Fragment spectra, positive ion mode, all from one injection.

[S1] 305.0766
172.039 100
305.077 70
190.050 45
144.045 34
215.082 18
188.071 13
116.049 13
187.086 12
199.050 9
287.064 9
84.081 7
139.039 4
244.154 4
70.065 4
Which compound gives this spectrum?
C14H13N2O6+; most likely C14H12N2O6 as [M+H]+. No structure assigned. Likely class: Carboxylic acids and derivatives. RT = 1.8 min.
Ranked candidates for C14H12N2O6 [M+H]+: 2-(2-oxo-1,2-dihydroquinoline-4-carboxamido)succinic acid, O=C(O)CC(NC(=O)c1cc(O)nc2ccccc12)C(=O)O 14% | not listed 86%

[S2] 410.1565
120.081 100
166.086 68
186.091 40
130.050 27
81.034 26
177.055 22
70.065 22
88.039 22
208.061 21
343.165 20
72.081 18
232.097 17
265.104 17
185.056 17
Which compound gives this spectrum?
C18H24N3O8+; most likely C18H23N3O8 as [M+H]+. No structure assigned. RT = 1.9 min.
Ranked candidates for C18H23N3O8 [M+H]+: NC(CC(=O)O)C(=O)NC(CCC(=O)NC(Cc1ccccc1)C(=O)O)C(=O)O (in silico) 11% | not listed 89%

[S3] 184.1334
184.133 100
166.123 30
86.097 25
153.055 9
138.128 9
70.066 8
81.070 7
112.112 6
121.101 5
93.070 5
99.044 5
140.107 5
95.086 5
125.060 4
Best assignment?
The ion is C10H18NO2+. RT = 1.9 min

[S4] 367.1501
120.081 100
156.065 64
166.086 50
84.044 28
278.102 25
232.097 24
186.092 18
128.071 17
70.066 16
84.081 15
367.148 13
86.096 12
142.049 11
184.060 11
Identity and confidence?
C17H23N2O7+; most likely C17H22N2O7 as [M+H]+. No structure assigned. RT = 2.0 min.
Ranked candidates for C17H22N2O7 [M+H]+: CC(NC(CCC(=O)NC(Cc1ccccc1)C(=O)O)C(=O)O)C(=O)O (in silico) 17% | not listed 83%

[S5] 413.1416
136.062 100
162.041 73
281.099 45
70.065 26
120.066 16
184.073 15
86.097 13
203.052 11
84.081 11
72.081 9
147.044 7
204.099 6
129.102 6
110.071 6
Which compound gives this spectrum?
C15H20N6O8, [M+H]+: N6-Threonylcarbamoyladenosine or an isomer (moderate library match). CC(O)C(NC(=O)Nc1ncnc2c1ncn2C1OC(CO)C(O)C1O)C(=O)O. RT = 2.0 min

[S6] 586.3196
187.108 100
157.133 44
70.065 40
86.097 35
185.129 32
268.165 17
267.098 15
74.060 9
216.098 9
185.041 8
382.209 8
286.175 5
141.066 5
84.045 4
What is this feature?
C25H44N7O9+; most likely C25H43N7O9 as [M+H]+. No structure assigned. Likely class: Polypeptides. RT = 2.0 min

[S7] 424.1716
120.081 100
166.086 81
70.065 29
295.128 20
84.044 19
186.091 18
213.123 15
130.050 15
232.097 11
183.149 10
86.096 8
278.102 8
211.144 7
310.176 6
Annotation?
C19H26N3O8+; most likely C19H25N3O8 as [M+H]+. No structure assigned. Likely class: Carboxylic acids and derivatives. RT = 2.1 min.
Ranked candidates for C19H25N3O8 [M+H]+: NC(CCC(=O)NC(CCC(=O)NC(Cc1ccccc1)C(=O)O)C(=O)O)C(=O)O (in silico) 17% | NC(CCC(=O)NC(CCC(=O)O)C(=O)NC(Cc1ccccc1)C(=O)O)C(=O)O (in silico) 3% | not listed 80%

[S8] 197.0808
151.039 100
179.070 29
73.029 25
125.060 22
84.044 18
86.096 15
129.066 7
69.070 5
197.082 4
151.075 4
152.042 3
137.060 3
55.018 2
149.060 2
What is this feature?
Formula only (level 4): C10H12O4, [M+H]+. RT = 2.1 min

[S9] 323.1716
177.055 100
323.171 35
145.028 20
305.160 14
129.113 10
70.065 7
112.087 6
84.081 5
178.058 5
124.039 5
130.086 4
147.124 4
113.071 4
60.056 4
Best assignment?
C15H23N4O4+; most likely C15H22N4O4 as [M+H]+. No structure assigned. Likely class: Cinnamic acids and derivatives. RT = 2.1 min

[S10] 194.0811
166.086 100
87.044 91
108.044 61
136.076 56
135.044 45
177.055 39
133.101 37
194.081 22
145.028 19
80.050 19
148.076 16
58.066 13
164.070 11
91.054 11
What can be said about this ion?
The ion is C10H12NO3+. RT = 2.2 min.
Ranked candidates: 4-[2-formyl-5-(hydroxymethyl)pyrrol-1-yl]butanoic acid, O=Cc1ccc(CO)n1CCCC(=O)O as [M+H-H2O]+ 49% | CCC1C(=O)OCc2ccc(C=O)n21 as [M+H]+ 9% | not listed 42%

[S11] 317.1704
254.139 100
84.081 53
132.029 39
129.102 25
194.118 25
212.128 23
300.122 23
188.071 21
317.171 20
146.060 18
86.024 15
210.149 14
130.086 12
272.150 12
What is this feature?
C14H25N2O6+; most likely C14H24N2O6 as [M+H]+. No structure assigned. RT = 2.2 min

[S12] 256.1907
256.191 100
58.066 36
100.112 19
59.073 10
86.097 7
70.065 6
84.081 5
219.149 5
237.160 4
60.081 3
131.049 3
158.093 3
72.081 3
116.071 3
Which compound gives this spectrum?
Ion formula probably C14H26NO3+. RT = 2.2 min

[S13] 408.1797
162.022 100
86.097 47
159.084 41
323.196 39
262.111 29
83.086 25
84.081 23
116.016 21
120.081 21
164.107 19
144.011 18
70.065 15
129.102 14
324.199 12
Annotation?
C16H30N3O7S+; most likely C16H29N3O7S as [M+H]+. No structure assigned. Likely class: Carboxylic acids and derivatives. RT = 2.3 min

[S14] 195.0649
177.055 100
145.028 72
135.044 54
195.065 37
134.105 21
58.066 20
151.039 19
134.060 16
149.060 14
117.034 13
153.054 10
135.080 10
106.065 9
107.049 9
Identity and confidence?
The ion is C10H11O4+. RT = 2.3 min

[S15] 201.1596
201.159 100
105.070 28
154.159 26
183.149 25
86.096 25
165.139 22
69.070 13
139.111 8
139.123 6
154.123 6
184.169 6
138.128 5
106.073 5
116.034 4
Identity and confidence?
C10H21N2O2+; most likely C10H20N2O2 as [M+H]+. No structure assigned. RT = 2.3 min

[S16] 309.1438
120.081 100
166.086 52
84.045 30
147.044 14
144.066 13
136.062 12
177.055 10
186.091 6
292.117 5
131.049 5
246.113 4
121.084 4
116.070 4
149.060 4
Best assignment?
C15H21N2O5+; most likely C15H20N2O5 as [M+H]+. No structure assigned. Likely class: Carboxylic acids and derivatives. RT = 2.3 min.
Ranked candidates for C15H20N2O5 [M+H]+: COC(=O)C(N)CCC(=O)NC(Cc1ccccc1)C(=O)O (in silico) 15% | not listed 85%

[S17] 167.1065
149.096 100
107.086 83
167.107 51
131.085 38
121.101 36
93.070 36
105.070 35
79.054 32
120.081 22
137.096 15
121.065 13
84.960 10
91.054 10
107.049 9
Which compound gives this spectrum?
Level 4: C10H15O2+. RT = 2.4 min

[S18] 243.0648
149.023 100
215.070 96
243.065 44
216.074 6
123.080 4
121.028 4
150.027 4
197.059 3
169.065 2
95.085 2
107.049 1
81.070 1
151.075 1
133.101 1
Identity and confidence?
The ion is C14H11O4+. RT = 2.4 min

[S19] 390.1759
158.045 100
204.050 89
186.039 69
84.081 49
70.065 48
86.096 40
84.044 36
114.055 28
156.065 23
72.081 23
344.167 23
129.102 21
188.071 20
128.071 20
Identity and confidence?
Ion formula probably C17H28NO9+. RT = 2.5 min

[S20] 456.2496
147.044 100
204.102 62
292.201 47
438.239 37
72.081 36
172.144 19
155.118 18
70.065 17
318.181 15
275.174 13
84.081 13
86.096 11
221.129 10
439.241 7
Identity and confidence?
The ion is C25H34N3O5+. RT = 2.5 min

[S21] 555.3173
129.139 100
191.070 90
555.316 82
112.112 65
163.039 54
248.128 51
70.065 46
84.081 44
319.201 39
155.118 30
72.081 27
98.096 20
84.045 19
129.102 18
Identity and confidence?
C30H43N4O6+; most likely C30H42N4O6 as [M+H]+. No structure assigned. RT = 2.5 min

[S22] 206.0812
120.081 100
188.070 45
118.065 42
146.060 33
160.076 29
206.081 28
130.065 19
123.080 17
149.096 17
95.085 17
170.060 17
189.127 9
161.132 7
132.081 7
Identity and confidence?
The ion is C11H12NO3+. Possibly formed in the source. RT = 2.6 min

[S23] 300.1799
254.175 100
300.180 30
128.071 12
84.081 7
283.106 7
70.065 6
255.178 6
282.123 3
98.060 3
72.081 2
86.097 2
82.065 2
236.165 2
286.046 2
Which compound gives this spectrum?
The ion is C15H26NO5+. Likely class: Carboxylic acids and derivatives. RT = 2.6 min

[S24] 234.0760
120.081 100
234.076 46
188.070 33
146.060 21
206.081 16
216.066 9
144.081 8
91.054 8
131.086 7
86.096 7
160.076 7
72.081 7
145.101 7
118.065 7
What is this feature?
The ion is C12H12NO4+. Likely class: Carboxylic acids and derivatives. RT = 2.6 min.
Ranked candidates for C12H13NO5 [M+H-H2O]+: n-carboxyacetyl-d-phenylalanine, O=C(O)CC(=O)NC(Cc1ccccc1)C(=O)O 53% | not listed 47%

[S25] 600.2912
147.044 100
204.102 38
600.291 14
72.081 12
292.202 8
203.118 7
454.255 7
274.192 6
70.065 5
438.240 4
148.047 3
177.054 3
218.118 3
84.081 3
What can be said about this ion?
C31H42N3O9+; most likely C31H41N3O9 as [M+H]+. No structure assigned. Likely class: Organooxygen compounds. RT = 2.6 min

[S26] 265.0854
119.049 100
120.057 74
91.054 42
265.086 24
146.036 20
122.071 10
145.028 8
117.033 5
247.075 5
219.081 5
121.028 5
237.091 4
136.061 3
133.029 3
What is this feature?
The ion is C17H13O3+. RT = 2.6 min

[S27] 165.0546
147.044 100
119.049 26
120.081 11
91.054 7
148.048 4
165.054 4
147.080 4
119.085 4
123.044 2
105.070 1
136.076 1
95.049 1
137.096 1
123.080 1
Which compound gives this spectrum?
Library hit: p-coumaric acid; C9H8O3; [M+H]+; O=C(O)C=Cc1ccc(O)cc1. Alternative with the same formula: 3-hydroxycinnamic acid (O=C(O)C=Cc1cccc(O)c1). RT = 2.6 min

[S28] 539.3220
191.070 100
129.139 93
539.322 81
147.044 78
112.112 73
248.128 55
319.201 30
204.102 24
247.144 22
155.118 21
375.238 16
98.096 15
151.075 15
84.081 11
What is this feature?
C30H43N4O5+; most likely C30H42N4O5 as [M+H]+. No structure assigned. RT = 2.7 min.
Ranked candidates for C30H42N4O5 [M+H]+: COc1ccc(C=CC(=O)N2CCCCNCCCNC(c3ccc(O)cc3)CC(=O)NCCC2)cc1OC (in silico) 13% | not listed 87%

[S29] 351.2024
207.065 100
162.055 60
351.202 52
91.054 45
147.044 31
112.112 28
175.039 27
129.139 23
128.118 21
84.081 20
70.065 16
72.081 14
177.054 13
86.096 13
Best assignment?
C17H27N4O4+; most likely C17H26N4O4 as [M+H]+. No structure assigned. RT = 2.7 min.
Ranked candidates for C17H26N4O4 [M+H]+: COc1cc(C=CC(=O)NCCCCCN=C(N)N)cc(OC)c1O (in silico) 13% | not listed 87%

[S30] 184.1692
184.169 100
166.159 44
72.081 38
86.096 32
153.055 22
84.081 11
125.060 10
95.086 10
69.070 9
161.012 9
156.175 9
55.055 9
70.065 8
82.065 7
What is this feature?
The ion is C11H22NO+. RT = 2.7 min

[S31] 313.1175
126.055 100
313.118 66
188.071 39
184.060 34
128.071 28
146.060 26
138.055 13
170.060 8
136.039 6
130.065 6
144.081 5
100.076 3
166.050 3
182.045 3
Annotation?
C17H17N2O4+; most likely C17H16N2O4 as [M+H]+. No structure assigned. RT = 2.7 min.
Ranked candidates for C17H16N2O4 [M+H]+: Calipyridone C, Cc1cc(O)cc(=O)n1C(Cc1c[nH]c2ccccc12)C(=O)O 50% | 2-(2,6-dihydroxyanilino)-3-(1H-indol-3-yl)propanoic acid, O=C(O)C(Cc1c[nH]c2ccccc12)Nc1c(O)cccc1O 3% | not listed 47%

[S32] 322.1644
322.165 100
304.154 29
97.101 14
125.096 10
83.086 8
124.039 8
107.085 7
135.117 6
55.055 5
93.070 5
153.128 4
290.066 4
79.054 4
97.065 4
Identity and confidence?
The ion is C17H24NO5+. RT = 2.7 min

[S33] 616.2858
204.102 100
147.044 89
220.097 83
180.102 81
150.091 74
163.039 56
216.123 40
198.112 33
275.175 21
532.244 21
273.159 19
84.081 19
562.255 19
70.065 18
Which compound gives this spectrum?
C31H42N3O10+; most likely C31H41N3O10 as [M+H]+. No structure assigned. RT = 2.8 min.
Ranked candidates for C31H41N3O10 [M+H]+: O=C(C=Cc1ccc(O)cc1)NCCCN(CCCCNCC(=O)C(O)C(O)C(O)CO)C(=O)C=Cc1ccc(O)c(O)c1 (in silico) 12% | not listed 88%

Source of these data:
Source given for the study: C57BL/6N
Instrument: Q Exactive
Study design: Fecal metabolomics of male C57BL/6N mice in a sleep deprivation and social defeat stress study, sampled at four time points (surgery, pre-sleep deprivation, post-stress, necropsy). Mice received either MV or BBS treatment, and control groups include ad libitum sleep and home cage animals.
Preparation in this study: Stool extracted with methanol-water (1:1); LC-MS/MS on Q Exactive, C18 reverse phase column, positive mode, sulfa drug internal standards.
Sample metadata: time: post stress; method: C18 reverse phase, positive mode, Q Exactive; extract: methanol-water (1:1); material: control food; latitude and longitude as deposited: 42.06 N, 87.67 W
Project: ONR Primary - Stool
Tags: sleep, GNPS, ONR, Stool, Metabolomics
